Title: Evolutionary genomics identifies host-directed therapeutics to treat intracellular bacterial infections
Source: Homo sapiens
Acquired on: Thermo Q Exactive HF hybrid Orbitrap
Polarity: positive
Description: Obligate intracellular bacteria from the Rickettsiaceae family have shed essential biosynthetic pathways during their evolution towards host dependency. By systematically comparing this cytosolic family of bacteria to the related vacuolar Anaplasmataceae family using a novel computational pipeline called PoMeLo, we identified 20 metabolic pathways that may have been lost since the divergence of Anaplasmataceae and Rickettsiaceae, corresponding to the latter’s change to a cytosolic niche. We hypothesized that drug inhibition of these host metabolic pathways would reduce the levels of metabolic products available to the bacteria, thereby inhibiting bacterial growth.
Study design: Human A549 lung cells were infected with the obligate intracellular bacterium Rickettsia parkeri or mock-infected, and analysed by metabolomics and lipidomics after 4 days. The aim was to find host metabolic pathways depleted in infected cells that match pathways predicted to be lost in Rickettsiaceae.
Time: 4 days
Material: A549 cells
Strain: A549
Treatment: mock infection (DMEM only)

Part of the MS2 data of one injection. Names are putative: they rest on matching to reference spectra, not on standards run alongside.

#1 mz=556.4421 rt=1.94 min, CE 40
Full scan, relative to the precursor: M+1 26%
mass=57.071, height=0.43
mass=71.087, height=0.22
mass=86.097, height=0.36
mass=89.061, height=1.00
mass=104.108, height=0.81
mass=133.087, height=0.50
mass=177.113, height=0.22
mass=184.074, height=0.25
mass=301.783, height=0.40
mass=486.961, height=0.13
Composition C28H62NO9+; not identified further.
Peak assignments: 57.071 C4H9+ | 71.087 C5H11+ | 89.061 C4H9O2+ | 133.087 C6H13O3+ | 177.113 C8H17O4+ | 184.074 C9H12O4+•

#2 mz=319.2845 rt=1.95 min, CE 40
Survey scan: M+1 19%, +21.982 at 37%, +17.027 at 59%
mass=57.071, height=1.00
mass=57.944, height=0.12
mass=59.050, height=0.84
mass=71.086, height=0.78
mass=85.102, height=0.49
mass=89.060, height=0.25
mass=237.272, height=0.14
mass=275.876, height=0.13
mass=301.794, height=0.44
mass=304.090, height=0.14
Likely formula C18H38O4 ([M+H]+, ion C18H39O4+). Likely class: Organooxygen compounds.
Peak assignments: 57.071 C4H9+ | 59.050 C3H7O+ | 71.086 C5H11+ | 85.102 C6H13+
Possible structures for C18H38O4 [M+H]+ (probability): 1-[1-(1-nonoxypropan-2-yloxy)propan-2-yloxy]propan-2-ol, CCCCCCCCCOCC(C)OCC(C)OCC(C)O: 30% | CC(C)CC(CC(C)C)OC(C)COC(C)COC(C)CO: 4% | 2-[2-(2-nonoxypropoxy)propoxy]propan-1-ol, CCCCCCCCCOC(C)COC(C)COC(C)CO: 3% | something else: 63%

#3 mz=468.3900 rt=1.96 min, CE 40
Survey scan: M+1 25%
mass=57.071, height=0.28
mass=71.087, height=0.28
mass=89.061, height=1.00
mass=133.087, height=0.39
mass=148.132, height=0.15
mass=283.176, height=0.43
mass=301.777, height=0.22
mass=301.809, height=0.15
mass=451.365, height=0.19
Likely formula C24H50O7 ([M+NH4]+, ion C24H54NO7+).
Peak assignments: 57.071 C4H9+ | 71.087 C5H11+ | 451.365 C24H51O7+ (loss of NH3)
Possible structures for C24H50O7 [M+NH4]+ (probability): Hexaethylene glycol monododecyl ether, CCCCCCCCCCCCOCCOCCOCCOCCOCCOCCO: 54% | something else: 46%

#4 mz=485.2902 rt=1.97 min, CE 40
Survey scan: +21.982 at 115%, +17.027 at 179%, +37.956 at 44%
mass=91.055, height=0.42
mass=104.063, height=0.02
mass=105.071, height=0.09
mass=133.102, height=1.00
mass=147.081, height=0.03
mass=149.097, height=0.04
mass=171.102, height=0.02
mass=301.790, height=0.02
Level 3: C29H40O6 | [M+H]+ | CCCc1ccc(C2OC(C(O)CO)C3OC(c4ccc(CCC)cc4)OC(CCC)C3O2)cc1 or isomer.
Peak assignments: 91.055 C7H7+ | 105.071 C8H9+ | 133.102 C10H13+ | 147.081 C10H11O+ | 149.097 C10H13O+

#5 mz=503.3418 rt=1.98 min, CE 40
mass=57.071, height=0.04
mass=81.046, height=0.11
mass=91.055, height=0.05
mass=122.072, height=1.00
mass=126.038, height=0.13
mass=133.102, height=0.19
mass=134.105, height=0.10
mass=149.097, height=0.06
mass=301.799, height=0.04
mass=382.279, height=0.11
Likely formula C28H47N4O2S ([M]+, ion C28H47N4O2S+).
Peak assignments: 81.046 C4H5N2+ | 91.055 C7H7+ | 122.072 C6H8N3+ | 126.038 C6H8NS+ | 133.102 C10H13+ | 149.097 C10H13O+ | 382.279 C20H38N4OS+•
Possible structures for C28H47N4O2S [M]+ (probability): CCCCCCCCCCCCCCCC(=O)OCCc1sc[n+](Cc2cnc(C)nc2N)c1C (in silico): 12% | CCCCCCCCCCCCCCCC(=O)Nc1nc(C)ncc1C[n+]1csc(CCO)c1C (in silico): 5% | something else: 83%

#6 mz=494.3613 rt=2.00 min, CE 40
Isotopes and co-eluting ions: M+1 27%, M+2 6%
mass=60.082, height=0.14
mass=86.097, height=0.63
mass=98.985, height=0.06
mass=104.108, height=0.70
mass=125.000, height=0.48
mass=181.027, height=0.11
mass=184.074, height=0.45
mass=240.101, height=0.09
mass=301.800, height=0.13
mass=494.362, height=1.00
Lipid LPC O-17:1 (C25H52NO6P, [M+H]+); chains and positions are not fixed.
Peak assignments: 60.082 C3H10N+ | 86.097 C5H12N+ | 98.985 H4O4P+ | 104.108 C5H14NO+ | 125.000 C2H6O4P+ | 181.027 C5H10O5P+ | 184.074 C5H15NO4P+ | 240.101 C8H19NO5P+ | 494.362 precursor

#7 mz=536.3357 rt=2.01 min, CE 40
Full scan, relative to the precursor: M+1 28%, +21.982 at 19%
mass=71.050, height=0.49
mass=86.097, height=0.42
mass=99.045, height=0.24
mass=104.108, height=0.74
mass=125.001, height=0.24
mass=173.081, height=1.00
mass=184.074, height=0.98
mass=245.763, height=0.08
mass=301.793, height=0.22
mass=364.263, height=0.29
Composition C26H51NO8P+; not identified further.
Peak assignments: 71.050 C4H7O+ | 86.097 C5H12N+ | 99.045 C5H7O2+ | 104.108 C5H14NO+ | 125.001 C2H6O4P+ | 173.081 C8H13O4+ | 184.074 C5H15NO4P+ | 364.263 C18H39NO4P+

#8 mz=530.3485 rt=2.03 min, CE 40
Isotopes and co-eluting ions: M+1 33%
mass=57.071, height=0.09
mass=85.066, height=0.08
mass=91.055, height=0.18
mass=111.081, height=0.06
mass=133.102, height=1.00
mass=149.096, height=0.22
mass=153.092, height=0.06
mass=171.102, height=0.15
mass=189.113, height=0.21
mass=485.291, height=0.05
Likely formula C31H44O6 ([M+NH4]+, ion C31H48NO6+).
Peak assignments: 57.071 C4H9+ | 85.066 C5H9O+ | 91.055 C7H7+ | 111.081 C7H11O+ | 133.102 C10H13+ | 149.096 C10H13O+ | 153.092 C9H13O2+ | 171.102 C9H15O3+ | 189.113 C9H17O4+

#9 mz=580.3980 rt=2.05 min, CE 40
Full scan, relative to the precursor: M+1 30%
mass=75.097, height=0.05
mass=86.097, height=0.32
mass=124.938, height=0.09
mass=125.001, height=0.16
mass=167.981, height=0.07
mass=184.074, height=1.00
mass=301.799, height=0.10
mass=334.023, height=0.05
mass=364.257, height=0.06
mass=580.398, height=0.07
Composition C29H59NO8P+; not identified further. Likely class: Glycerophospholipids.
Peak assignments: 86.097 C5H12N+ | 125.001 C2H6O4P+ | 184.074 C5H15NO4P+ | 580.398 precursor

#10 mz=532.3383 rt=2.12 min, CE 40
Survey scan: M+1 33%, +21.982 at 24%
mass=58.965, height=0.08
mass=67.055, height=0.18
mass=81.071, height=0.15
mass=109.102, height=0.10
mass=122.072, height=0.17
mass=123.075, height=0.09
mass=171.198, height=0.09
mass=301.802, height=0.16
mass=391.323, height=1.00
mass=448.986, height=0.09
Level 3: LPE 22:3 | C27H50NO7P | [M+H]+.
Peak assignments: 67.055 C5H7+ | 81.071 C6H9+ | 109.102 C8H13+ | 391.323 C25H43O3+

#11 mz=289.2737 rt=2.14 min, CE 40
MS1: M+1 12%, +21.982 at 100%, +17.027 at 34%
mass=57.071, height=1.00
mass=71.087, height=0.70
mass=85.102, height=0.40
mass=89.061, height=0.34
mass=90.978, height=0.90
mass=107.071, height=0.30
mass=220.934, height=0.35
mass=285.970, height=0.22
Likely formula C17H36O3 ([M+H]+, ion C17H37O3+).
Peak assignments: 57.071 C4H9+ | 71.087 C5H11+ | 85.102 C6H13+ | 107.071 C4H11O3+
Possible structures for C17H36O3 [M+H]+ (probability): 2-(2-tridecoxyethoxy)ethanol, CCCCCCCCCCCCCOCCOCCO: 30% | 2-[2-(11-methyldodecoxy)ethoxy]ethanol, CC(C)CCCCCCCCCCOCCOCCO: 4% | something else: 66%

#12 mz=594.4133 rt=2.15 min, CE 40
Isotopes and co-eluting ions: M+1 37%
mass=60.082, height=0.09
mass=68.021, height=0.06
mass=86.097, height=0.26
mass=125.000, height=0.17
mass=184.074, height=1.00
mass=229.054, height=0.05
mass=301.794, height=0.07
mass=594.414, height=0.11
Likely formula C30H60NO8P ([M+H]+, ion C30H61NO8P+). Likely class: Glycerophospholipids.
Peak assignments: 60.082 C3H10N+ | 86.097 C5H12N+ | 125.000 C2H6O4P+ | 184.074 C5H15NO4P+ | 594.414 precursor

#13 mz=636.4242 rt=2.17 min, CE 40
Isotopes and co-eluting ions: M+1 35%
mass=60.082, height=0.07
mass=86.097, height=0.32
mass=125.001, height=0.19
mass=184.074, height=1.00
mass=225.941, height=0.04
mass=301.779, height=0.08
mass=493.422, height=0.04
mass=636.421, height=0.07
Composition C32H63NO9P+; not identified further.
Peak assignments: 60.082 C3H10N+ | 86.097 C5H12N+ | 125.001 C2H6O4P+ | 184.074 C5H15NO4P+ | 636.421 precursor

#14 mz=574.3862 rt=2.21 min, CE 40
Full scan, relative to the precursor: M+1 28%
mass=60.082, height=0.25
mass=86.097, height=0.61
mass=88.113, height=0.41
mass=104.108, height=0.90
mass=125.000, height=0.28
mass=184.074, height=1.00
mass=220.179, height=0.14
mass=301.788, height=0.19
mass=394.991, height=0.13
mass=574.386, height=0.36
Lipid: LPC 22:3 (C30H56NO7P, [M+H]+). Double-bond position and branching are not determined.
Peak assignments: 60.082 C3H10N+ | 86.097 C5H12N+ | 88.113 C5H14N+ | 104.108 C5H14NO+ | 125.000 C2H6O4P+ | 184.074 C5H15NO4P+ | 574.386 precursor

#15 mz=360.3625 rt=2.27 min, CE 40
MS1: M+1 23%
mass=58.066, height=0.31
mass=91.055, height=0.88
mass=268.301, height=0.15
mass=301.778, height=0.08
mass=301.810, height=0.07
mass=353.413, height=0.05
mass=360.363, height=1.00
Composition C25H46N+; not identified further. Likely class: Benzene and substituted derivatives.
Peak assignments: 58.066 C3H8N+ | 91.055 C7H7+ | 268.301 C18H38N+ (loss of C7H8) | 360.363 precursor

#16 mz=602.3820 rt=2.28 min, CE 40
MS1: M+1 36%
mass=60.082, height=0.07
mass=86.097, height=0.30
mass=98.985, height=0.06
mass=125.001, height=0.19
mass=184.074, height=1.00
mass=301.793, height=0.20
Ion formula probably C31H57NO8P+.
Peak assignments: 60.082 C3H10N+ | 86.097 C5H12N+ | 98.985 H4O4P+ | 125.001 C2H6O4P+ | 184.074 C5H15NO4P+

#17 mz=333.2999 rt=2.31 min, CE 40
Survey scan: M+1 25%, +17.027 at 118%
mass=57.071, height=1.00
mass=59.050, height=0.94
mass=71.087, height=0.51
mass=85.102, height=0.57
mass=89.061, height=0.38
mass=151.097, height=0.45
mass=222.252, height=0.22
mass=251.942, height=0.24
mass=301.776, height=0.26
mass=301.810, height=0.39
Likely formula C19H40O4 ([M+H]+, ion C19H41O4+).
Peak assignments: 57.071 C4H9+ | 59.050 C3H7O+ | 71.087 C5H11+ | 85.102 C6H13+ | 151.097 C6H15O4+

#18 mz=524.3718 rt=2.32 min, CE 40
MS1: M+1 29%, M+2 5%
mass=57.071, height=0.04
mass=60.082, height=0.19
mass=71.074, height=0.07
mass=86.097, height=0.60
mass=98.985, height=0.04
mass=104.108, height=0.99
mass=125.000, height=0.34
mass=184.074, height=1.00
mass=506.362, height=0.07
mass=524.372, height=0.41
LPC 18:0, C26H54NO7P, [M+H]+; lysophosphatidylcholine by its class-specific fragments.
Peak assignments: 60.082 C3H10N+ | 86.097 C5H12N+ | 104.108 C5H14NO+ | 125.000 C2H6O4P+ | 184.074 C5H15NO4P+ | 506.362 C26H53NO6P+ (loss of H2O) | 524.372 precursor

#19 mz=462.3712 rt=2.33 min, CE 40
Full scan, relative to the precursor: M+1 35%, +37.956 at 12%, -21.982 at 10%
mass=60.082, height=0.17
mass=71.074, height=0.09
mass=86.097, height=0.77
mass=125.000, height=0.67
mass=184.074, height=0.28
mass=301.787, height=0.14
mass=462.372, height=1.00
Composition C25H53NO4P+; not identified further.
Peak assignments: 60.082 C3H10N+ | 86.097 C5H12N+ | 125.000 C2H6O4P+ | 184.074 C5H15NO4P+ | 462.372 precursor

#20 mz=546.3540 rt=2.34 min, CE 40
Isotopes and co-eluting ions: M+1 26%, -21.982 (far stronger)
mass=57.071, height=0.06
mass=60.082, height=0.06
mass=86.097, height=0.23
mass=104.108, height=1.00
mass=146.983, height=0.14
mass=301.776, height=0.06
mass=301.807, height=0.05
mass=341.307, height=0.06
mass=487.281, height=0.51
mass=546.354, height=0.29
Composition C26H54NNaO7P+; not identified further.
Peak assignments: 57.071 C4H9+ | 60.082 C3H10N+ | 86.097 C5H12N+ | 104.108 C5H14NO+ | 146.983 C2H5NaO4P+ | 341.307 C21H41O3+ | 546.354 precursor
